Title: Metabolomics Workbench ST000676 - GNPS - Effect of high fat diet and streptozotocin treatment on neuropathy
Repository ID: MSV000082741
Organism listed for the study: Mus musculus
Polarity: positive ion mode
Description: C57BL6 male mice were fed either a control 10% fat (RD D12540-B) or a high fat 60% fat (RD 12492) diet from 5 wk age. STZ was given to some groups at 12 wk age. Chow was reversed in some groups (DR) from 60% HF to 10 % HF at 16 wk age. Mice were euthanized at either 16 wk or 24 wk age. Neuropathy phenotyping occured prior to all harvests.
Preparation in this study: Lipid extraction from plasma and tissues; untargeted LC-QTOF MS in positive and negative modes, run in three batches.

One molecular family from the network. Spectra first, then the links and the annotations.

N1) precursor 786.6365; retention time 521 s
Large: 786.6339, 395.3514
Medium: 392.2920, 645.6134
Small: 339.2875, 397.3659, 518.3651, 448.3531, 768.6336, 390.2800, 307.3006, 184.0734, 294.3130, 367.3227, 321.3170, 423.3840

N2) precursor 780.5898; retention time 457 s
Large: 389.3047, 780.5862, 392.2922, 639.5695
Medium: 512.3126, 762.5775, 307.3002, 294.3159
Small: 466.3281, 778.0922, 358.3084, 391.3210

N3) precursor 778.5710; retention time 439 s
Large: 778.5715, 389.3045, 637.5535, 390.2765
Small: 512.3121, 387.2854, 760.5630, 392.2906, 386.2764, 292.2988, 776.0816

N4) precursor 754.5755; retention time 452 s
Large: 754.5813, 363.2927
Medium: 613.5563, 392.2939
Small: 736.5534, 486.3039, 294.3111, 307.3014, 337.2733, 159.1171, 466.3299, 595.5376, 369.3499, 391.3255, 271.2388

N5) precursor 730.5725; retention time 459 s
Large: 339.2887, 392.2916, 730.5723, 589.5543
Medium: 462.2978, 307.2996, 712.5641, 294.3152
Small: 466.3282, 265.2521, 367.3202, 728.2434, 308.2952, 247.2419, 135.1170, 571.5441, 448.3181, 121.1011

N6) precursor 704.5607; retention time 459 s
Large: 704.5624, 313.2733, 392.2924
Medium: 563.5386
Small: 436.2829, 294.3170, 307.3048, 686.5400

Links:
N2 = N5 +C4H2 (50.0173)
N2 = N4 +C2H2 (26.0143)
N2 = N6 +C6H4 (76.0291)
N2 = N3 +H2 (2.0188)
N1 = N2 +H6 (6.0467)

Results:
N2: Tentative: PE O-40:5 (C45H82NO7P, [M+H]+). Compound class: ether phosphatidylethanolamine.
N5: C41H81NO7P+; most likely C41H80NO7P as [M+H]+. No structure assigned.
N4: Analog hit: PE O-38:5 | [M+H]+ | delta +2.0157 | +H2. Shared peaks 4, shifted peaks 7. Formula C43H80NO7P, [M+H]+. The formula is firmer than the structure.
N6: C39H79NO7P+; most likely C39H78NO7P as [M+H]+. No structure assigned. Likely class: Glycerophospholipids.
N3: Fragment formulas: 512.3121 C27H47NO6P+, 389.3045 C25H41O3+. C45H81NO7P+; most likely C45H80NO7P as [M+H]+. No structure assigned. Likely class: Glycerophospholipids.
N1: C45H88NO7P, seen as [M+H]+: PE O-40:2.
